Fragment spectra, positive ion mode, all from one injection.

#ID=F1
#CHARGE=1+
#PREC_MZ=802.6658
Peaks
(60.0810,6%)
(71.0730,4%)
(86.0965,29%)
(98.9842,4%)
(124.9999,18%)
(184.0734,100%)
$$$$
[M+H]+ of PC O-38:1, C46H92NO7P (rule-based lipid annotation). It comes off at 3.5 min.
Assigned peaks: 60.0810: C3H10N+ | 86.0965: C5H12N+ | 124.9999: C2H6O4P+ | 184.0734: C5H15NO4P+

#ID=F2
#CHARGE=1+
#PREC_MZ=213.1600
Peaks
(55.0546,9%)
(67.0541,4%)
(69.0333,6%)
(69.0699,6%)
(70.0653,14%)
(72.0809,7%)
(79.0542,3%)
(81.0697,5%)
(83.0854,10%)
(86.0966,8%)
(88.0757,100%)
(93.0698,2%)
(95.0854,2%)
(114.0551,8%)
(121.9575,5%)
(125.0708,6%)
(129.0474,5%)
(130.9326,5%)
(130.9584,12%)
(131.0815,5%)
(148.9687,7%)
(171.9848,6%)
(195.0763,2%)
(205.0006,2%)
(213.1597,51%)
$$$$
C11H21N2O2+; most likely C11H20N2O2 as [M+H]+. No structure assigned. It comes off at 2.9 min.
Assigned peaks: 55.0546: C4H7+ | 67.0541: C5H7+ | 69.0333: C4H5O+ | 69.0699: C5H9+ | 70.0653: C4H8N+ | 72.0809: C4H10N+ | 81.0697: C6H9+ | 83.0854: C6H11+ | 86.0966: C5H12N+ | 88.0757: C4H10NO+ | 114.0551: C5H8NO2+ (loss of C6H13N) | 125.0708: C6H9N2O+ (loss of C5H12O) | 131.0815: C5H11N2O2+ (loss of C6H10) | 213.1597: precursor

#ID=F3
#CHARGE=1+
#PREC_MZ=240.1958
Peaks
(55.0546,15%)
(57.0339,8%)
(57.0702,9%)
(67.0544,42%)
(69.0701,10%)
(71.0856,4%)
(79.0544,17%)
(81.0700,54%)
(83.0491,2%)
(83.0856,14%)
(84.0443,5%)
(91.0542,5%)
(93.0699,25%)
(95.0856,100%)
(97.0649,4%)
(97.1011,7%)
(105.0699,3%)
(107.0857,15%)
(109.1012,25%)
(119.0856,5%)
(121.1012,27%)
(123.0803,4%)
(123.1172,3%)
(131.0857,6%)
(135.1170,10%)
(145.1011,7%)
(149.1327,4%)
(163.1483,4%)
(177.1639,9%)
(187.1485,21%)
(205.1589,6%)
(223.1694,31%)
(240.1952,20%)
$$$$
The ion is C14H26NO2+. It comes off at 2.7 min.
Assigned peaks: 55.0546: C4H7+ | 57.0339: C3H5O+ | 57.0702: C4H9+ | 67.0544: C5H7+ | 69.0701: C5H9+ | 79.0544: C6H7+ | 81.0700: C6H9+ | 83.0856: C6H11+ | 91.0542: C7H7+ | 93.0699: C7H9+ | 95.0856: C7H11+ | 97.1011: C7H13+ | 107.0857: C8H11+ | 109.1012: C8H13+ | 119.0856: C9H11+ | 121.1012: C9H13+ | 131.0857: C10H11+ | 135.1170: C10H15+ | 145.1011: C11H13+ (loss of C3H13NO2) | 177.1639: C13H21+ (loss of CH5NO2) | 187.1485: C14H19+ (loss of 2 H2O + NH3) | 205.1589: C14H21O+ (loss of H2O + NH3) | 223.1694: C14H23O2+ (loss of NH3) | 240.1952: precursor

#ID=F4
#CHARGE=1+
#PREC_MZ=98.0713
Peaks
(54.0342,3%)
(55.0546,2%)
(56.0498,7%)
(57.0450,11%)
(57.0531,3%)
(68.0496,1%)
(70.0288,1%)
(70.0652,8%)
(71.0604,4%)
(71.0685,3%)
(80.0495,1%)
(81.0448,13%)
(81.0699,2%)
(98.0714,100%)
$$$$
The ion is C4H8N3+. It comes off at 3.9 min.
Assigned peaks: 54.0342: C3H4N+ (loss of CH4N2) | 56.0498: C3H6N+ (loss of CH2N2) | 57.0450: C2H5N2+ (loss of C2H3N) | 71.0604: C3H7N2+ (loss of HCN) | 81.0448: C4H5N2+ (loss of NH3) | 98.0714: precursor

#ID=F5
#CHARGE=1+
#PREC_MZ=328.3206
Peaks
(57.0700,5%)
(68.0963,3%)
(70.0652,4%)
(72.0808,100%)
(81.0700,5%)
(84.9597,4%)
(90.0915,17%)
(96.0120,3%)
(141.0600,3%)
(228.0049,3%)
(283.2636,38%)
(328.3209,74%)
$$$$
C20H42NO2+; most likely C20H41NO2 as [M+H]+. No structure assigned. Class: Fatty Acyls. It comes off at 1.8 min.
Assigned peaks: 57.0700: C4H9+ | 72.0808: C4H10N+ | 81.0700: C6H9+ | 90.0915: C4H12NO+ | 283.2636: C18H35O2+ (loss of C2H7N) | 328.3209: precursor
Candidates for C20H41NO2 [M+H]+, with the chance of each: 2-(dimethylamino)ethyl hexadecanoate, CCCCCCCCCCCCCCCC(=O)OCCN(C)C 16% | 1-(dimethylamino)ethyl hexadecanoate, CCCCCCCCCCCCCCCC(=O)OC(C)N(C)C 9% | not listed 75%

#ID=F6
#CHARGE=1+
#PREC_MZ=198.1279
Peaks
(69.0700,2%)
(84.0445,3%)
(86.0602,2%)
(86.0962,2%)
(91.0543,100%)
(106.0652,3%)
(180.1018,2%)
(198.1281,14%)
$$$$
The ion is C14H16N+. Class: Benzene and substituted derivatives. It comes off at 3.4 min.
Assigned peaks: 91.0543: C7H7+ | 198.1281: precursor

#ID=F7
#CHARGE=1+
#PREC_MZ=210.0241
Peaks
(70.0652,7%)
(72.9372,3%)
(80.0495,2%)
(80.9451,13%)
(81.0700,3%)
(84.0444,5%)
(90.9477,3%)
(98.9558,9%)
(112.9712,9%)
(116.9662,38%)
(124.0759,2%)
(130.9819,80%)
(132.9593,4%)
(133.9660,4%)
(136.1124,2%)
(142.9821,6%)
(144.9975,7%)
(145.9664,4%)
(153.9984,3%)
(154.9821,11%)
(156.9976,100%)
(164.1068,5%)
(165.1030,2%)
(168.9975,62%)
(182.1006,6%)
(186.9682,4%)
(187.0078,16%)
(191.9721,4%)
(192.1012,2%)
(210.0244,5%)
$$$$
Formula only (level 4): ion C6H7ClF2N3O+; adduct uncertain. It comes off at 0.4 min.
Assigned peaks: 84.0444: C4H6NO+ | 142.9821: C2H2ClF2N2O+ (loss of C4H5N) | 144.9975: C2H4ClF2N2O+ (loss of C4H3N) | 154.9821: C3H2ClF2N2O+ (loss of C3H5N) | 156.9976: C3H4ClF2N2O+ (loss of C3H3N) | 168.9975: C4H4ClF2N2O+ (loss of C2H3N) | 210.0244: precursor

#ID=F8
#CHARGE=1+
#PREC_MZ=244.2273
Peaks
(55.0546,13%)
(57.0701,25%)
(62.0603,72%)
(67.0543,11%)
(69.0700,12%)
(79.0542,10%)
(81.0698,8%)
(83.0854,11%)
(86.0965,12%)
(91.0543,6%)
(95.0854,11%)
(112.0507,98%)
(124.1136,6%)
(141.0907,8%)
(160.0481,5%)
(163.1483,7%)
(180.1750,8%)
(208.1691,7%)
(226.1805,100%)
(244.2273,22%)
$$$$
N-acylethanolamine; NAE 12:0; C14H29NO2; [M+H]+. It comes off at 2.9 min.
Assigned peaks: 55.0546: C4H7+ | 57.0701: C4H9+ | 62.0603: C2H8NO+ | 67.0543: C5H7+ | 69.0700: C5H9+ | 79.0542: C6H7+ | 81.0698: C6H9+ | 83.0854: C6H11+ | 91.0543: C7H7+ | 95.0854: C7H11+ | 163.1483: C12H19+ (loss of C2H11NO2) | 180.1750: C12H22N+ (loss of C2H8O2) | 244.2273: precursor

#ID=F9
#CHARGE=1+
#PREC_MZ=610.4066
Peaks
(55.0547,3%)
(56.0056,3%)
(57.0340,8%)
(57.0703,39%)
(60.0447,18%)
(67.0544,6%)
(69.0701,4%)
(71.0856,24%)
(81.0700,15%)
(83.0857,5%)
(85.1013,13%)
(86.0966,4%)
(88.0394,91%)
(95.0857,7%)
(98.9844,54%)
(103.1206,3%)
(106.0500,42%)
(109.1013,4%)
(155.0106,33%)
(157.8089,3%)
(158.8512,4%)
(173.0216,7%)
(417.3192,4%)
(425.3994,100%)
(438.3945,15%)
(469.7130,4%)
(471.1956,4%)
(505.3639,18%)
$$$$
[M+H]+ of LPS 24:0, C30H60NO9P. It comes off at 3.1 min.
Assigned peaks: 57.0340: C3H5O+ | 57.0703: C4H9+ | 60.0447: C2H6NO+ | 67.0544: C5H7+ | 71.0856: C5H11+ | 81.0700: C6H9+ | 83.0857: C6H11+ | 85.1013: C6H13+ | 88.0394: C3H6NO2+ | 95.0857: C7H11+ | 98.9844: H4O4P+ | 106.0500: C3H8NO3+ | 109.1013: C8H13+ | 155.0106: C3H8O5P+ | 173.0216: C3H10O6P+ | 425.3994: C27H53O3+ | 438.3945: C27H52NO3+ | 505.3639: C27H54O6P+

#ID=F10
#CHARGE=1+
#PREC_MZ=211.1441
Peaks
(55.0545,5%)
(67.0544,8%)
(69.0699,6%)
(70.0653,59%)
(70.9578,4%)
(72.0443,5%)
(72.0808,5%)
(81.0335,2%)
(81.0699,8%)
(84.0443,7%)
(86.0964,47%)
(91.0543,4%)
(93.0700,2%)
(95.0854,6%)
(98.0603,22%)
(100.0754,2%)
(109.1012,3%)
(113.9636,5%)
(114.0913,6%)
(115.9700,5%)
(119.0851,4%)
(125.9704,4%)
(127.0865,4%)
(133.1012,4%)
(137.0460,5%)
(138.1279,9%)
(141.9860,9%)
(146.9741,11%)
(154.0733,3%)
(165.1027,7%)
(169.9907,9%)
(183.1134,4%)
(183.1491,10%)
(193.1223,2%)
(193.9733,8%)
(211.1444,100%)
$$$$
[M+H]+ of C11H18N2O2. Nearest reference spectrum Cyclo(proline-leucine), CC(C)CC1NC(=O)C2CCCN2C1=O; the fit is partial, so an isomer is as likely. Class: Organic acids and derivatives > Carboxylic acids and derivatives. It comes off at 2.2 min.
Assigned peaks: 70.0653: C4H8N+ | 72.0443: C3H6NO+ | 86.0964: C5H12N+ | 98.0603: C5H8NO+ | 114.0913: C6H12NO+ (loss of C5H7NO) | 127.0865: C6H11N2O+ (loss of C5H8O) | 138.1279: C9H16N+ (loss of C2H3NO2) | 183.1491: C10H19N2O+ (loss of CO) | 211.1444: precursor

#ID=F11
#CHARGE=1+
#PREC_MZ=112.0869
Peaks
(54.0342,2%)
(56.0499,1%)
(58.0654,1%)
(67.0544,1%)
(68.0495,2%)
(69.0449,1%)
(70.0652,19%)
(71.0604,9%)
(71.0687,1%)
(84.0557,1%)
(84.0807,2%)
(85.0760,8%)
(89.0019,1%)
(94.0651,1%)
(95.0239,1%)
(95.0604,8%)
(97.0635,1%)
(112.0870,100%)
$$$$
The ion is C5H10N3+. It comes off at 3.7 min.
Assigned peaks: 54.0342: C3H4N+ (loss of C2H6N2) | 56.0499: C3H6N+ (loss of C2H4N2) | 58.0654: C3H8N+ (loss of C2H2N2) | 68.0495: C4H6N+ (loss of CH4N2) | 69.0449: C3H5N2+ (loss of C2H5N) | 70.0652: C4H8N+ (loss of CH2N2) | 71.0604: C3H7N2+ (loss of C2H3N) | 84.0557: C3H6N3+ (loss of C2H4) | 85.0760: C4H9N2+ (loss of HCN) | 95.0604: C5H7N2+ (loss of NH3) | 112.0870: precursor

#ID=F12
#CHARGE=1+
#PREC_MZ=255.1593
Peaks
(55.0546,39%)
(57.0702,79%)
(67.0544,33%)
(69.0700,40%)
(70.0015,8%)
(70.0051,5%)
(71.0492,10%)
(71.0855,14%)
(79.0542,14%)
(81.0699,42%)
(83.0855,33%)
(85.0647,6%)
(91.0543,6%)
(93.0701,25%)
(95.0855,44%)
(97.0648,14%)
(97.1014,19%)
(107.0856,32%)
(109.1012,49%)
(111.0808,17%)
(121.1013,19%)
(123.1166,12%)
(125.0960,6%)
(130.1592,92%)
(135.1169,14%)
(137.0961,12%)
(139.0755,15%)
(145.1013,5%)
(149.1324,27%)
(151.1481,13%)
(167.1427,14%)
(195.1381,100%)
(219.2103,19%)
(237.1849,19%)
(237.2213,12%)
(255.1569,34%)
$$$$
The ion is C14H23O4+. It comes off at 2.8 min.
Assigned peaks: 55.0546: C4H7+ | 57.0702: C4H9+ | 67.0544: C5H7+ | 69.0700: C5H9+ | 71.0492: C4H7O+ | 71.0855: C5H11+ | 79.0542: C6H7+ | 81.0699: C6H9+ | 83.0855: C6H11+ | 85.0647: C5H9O+ | 91.0543: C7H7+ | 93.0701: C7H9+ | 95.0855: C7H11+ | 97.0648: C6H9O+ | 97.1014: C7H13+ | 107.0856: C8H11+ | 109.1012: C8H13+ | 111.0808: C7H11O+ | 121.1013: C9H13+ | 123.1166: C9H15+ | 125.0960: C8H13O+ | 135.1169: C10H15+ | 137.0961: C9H13O+ | 139.0755: C8H11O2+ | 145.1013: C11H13+ | 149.1324: C11H17+ | 151.1481: C11H19+ | 167.1427: C11H19O+ (loss of C3H4O3) | 195.1381: C12H19O2+ (loss of C2H4O2) | 255.1569: precursor

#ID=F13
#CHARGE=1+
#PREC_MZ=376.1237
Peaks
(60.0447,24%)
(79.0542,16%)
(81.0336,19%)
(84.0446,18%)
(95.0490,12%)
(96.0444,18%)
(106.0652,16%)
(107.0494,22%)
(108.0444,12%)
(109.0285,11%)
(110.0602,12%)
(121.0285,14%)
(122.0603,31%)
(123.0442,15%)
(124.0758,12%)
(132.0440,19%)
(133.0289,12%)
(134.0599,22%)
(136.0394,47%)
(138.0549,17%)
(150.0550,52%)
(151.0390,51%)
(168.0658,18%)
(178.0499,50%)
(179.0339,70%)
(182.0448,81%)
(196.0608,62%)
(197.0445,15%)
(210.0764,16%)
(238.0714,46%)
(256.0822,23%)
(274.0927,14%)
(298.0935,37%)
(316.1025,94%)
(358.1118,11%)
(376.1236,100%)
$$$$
The ion is C15H22NO10+. It comes off at 2.2 min.
Assigned peaks: 60.0447: C2H6NO+ | 79.0542: C6H7+ | 81.0336: C5H5O+ | 84.0446: C4H6NO+ | 95.0490: C6H7O+ | 96.0444: C5H6NO+ | 106.0652: C7H8N+ | 107.0494: C7H7O+ | 108.0444: C6H6NO+ | 109.0285: C6H5O2+ | 110.0602: C6H8NO+ | 121.0285: C7H5O2+ | 122.0603: C7H8NO+ | 123.0442: C7H7O2+ | 124.0758: C7H10NO+ | 132.0440: C8H6NO+ | 133.0289: C8H5O2+ | 134.0599: C8H8NO+ | 136.0394: C7H6NO2+ | 138.0549: C7H8NO2+ | 150.0550: C8H8NO2+ | 151.0390: C8H7O3+ | 168.0658: C8H10NO3+ | 178.0499: C9H8NO3+ | 179.0339: C9H7O4+ | 182.0448: C8H8NO4+ | 196.0608: C9H10NO4+ | 197.0445: C9H9O5+ | 210.0764: C10H12NO4+ | 238.0714: C11H12NO5+ | 256.0822: C11H14NO6+ | 274.0927: C11H16NO7+ | 316.1025: C13H18NO8+ (loss of C2H4O2) | 376.1236: precursor

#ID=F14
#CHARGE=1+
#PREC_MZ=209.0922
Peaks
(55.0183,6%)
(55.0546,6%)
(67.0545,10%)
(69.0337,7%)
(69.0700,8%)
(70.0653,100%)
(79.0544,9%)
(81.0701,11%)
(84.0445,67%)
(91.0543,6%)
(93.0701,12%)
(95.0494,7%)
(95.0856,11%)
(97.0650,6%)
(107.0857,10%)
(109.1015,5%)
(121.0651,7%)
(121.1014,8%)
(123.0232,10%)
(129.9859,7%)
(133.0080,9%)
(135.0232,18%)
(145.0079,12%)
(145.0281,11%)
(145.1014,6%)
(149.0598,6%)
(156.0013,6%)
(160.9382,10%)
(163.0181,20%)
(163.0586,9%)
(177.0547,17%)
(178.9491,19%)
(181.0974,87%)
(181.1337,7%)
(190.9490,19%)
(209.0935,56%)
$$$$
The ion is C10H13N2O3+. Class: Carboxylic acids and derivatives. It comes off at 0.6 min.
Assigned peaks: 55.0183: C3H3O+ | 55.0546: C4H7+ | 67.0545: C5H7+ | 69.0337: C4H5O+ | 69.0700: C5H9+ | 70.0653: C4H8N+ | 79.0544: C6H7+ | 81.0701: C6H9+ | 84.0445: C4H6NO+ | 91.0543: C7H7+ | 93.0701: C7H9+ | 95.0494: C6H7O+ | 95.0856: C7H11+ | 97.0650: C6H9O+ | 107.0857: C8H11+ | 109.1015: C8H13+ (loss of C2N2O3) | 121.0651: C8H9O+ (loss of C2H4N2O2) | 121.1014: C9H13+ (loss of CN2O3) | 145.0281: C9H5O2+ (loss of CH8N2O) | 149.0598: C9H9O2+ (loss of CH4N2O) | 181.0974: C9H13N2O2+ (loss of CO) | 209.0935: precursor
Candidates, with the chance of each: Cyclo(Pro-Glu), O=C(O)CCC1NC(=O)C2CCCN2C1=O as [M+H-H2O]+ 13% | 1,7-diazatricyclo[7.3.0.03,7]dodecane-2,6,8-trione, O=C1C2CCC(=O)N2C(=O)C2CCCN12 as [M+H]+ 7% | PyroGlu-Pro, O=C1CCC(C(=O)N2CCCC2C(=O)O)N1 as [M+H-H2O]+ 6% | not listed 74%

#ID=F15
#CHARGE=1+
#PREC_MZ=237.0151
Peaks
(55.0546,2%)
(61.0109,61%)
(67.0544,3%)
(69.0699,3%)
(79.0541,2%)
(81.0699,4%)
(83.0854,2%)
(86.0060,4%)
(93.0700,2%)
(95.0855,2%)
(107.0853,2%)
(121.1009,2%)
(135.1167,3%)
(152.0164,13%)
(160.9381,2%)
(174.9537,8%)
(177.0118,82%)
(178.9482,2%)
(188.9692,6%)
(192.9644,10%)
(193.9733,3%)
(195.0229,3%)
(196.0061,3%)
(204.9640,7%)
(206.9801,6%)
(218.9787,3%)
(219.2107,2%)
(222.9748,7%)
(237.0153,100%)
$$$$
C10H9N2OS2+; most likely C10H8N2OS2 as [M+H]+. No structure assigned. Class: Benzothiazoles. It comes off at 0.3 min.
Assigned peaks: 61.0109: C2H5S+ | 86.0060: C3H4NS+ | 152.0164: C7H6NOS+ (loss of C3H3NS) | 177.0118: C8H5N2OS+ (loss of C2H4S) | 237.0153: precursor
Candidates for C10H8N2OS2 [M+H]+, with the chance of each: 2-(4,5-dihydro-1,3-thiazol-2-yl)-1,3-benzothiazol-6-ol, Oc1ccc2nc(C3=NCCS3)sc2c1 16% | 2-(4,5-dihydro-1,3-thiazol-2-yl)-1,3-benzothiazol-4-ol, Oc1cccc2sc(C3=NCCS3)nc12 5% | 2-(4,5-dihydro-1,3-thiazol-2-yl)-1,2-benzothiazol-3-one, O=c1c2ccccc2sn1C1=NCCS1 5% | Oc1cccc2nc(C3=NCCS3)sc12 (in silico) 3% | not listed 71%

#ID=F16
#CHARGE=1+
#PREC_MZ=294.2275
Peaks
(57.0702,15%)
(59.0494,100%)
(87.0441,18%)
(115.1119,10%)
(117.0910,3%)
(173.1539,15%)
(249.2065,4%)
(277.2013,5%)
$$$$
C14H32NO5+; most likely C14H28O5 as [M+NH4]+. No structure assigned. It comes off at 2.9 min.
Assigned peaks: 57.0702: C4H9+ | 59.0494: C3H7O+ | 87.0441: C4H7O2+ | 115.1119: C7H15O+ | 173.1539: C10H21O2+ | 277.2013: C14H29O5+ (loss of NH3)

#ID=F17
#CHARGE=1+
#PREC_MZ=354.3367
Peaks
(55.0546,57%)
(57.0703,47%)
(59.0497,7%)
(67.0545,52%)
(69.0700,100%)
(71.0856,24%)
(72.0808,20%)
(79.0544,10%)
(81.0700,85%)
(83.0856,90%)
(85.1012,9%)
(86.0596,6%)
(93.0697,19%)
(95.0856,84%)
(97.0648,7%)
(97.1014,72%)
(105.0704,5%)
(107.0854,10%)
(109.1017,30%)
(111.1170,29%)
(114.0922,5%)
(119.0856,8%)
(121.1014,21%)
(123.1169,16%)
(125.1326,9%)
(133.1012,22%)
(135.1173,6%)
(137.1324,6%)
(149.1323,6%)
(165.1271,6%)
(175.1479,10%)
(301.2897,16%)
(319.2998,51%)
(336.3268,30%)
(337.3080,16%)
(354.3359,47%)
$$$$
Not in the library, but it fragments like FA 22:1 amide offset by +15.9949 = +O. Ion C22H44NO2+, neutral C22H43NO2. Suggests an extra oxygen (hydroxylated or oxidized form). The scaffold is a hypothesis. It comes off at 3.3 min.
Assigned peaks: 55.0546: C4H7+ | 57.0703: C4H9+ | 67.0545: C5H7+ | 69.0700: C5H9+ | 71.0856: C5H11+ | 79.0544: C6H7+ | 81.0700: C6H9+ | 83.0856: C6H11+ | 85.1012: C6H13+ | 86.0596: C4H8NO+ | 93.0697: C7H9+ | 95.0856: C7H11+ | 97.0648: C6H9O+ | 97.1014: C7H13+ | 107.0854: C8H11+ | 109.1017: C8H13+ | 111.1170: C8H15+ | 114.0922: C6H12NO+ | 121.1014: C9H13+ | 123.1169: C9H15+ | 125.1326: C9H17+ | 135.1173: C10H15+ | 137.1324: C10H17+ | 149.1323: C11H17+ | 165.1271: C11H17O+ | 319.2998: C22H39O+ (loss of H2O + NH3) | 354.3359: precursor

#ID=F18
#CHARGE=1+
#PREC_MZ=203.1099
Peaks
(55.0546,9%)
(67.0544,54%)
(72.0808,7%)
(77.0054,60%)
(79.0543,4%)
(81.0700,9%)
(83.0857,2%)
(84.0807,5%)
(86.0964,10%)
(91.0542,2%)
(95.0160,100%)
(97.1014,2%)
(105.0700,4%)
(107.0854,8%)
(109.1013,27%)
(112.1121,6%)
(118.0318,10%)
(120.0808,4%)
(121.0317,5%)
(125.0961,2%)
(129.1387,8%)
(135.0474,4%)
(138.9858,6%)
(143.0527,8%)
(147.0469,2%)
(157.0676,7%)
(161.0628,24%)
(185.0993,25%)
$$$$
The ion is C10H19O2S+. It comes off at 2.3 min.
Assigned peaks: 55.0546: C4H7+ | 67.0544: C5H7+ | 77.0054: C2H5OS+ | 79.0543: C6H7+ | 81.0700: C6H9+ | 95.0160: C2H7O2S+ | 105.0700: C8H9+ (loss of C2H10O2S) | 107.0854: C8H11+ (loss of C2H8O2S) | 109.1013: C8H13+ (loss of C2H6O2S) | 121.0317: C4H9O2S+ (loss of C6H10) | 143.0527: C7H11OS+ (loss of C3H8O) | 157.0676: C8H13OS+ (loss of C2H6O) | 161.0628: C7H13O2S+ (loss of C3H6) | 185.0993: C10H17OS+ (loss of H2O)

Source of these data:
Acquired on: Q Exactive
This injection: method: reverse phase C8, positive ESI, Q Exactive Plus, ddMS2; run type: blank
Dataset: Mice GIMap Large-Intestine Positive
Accession: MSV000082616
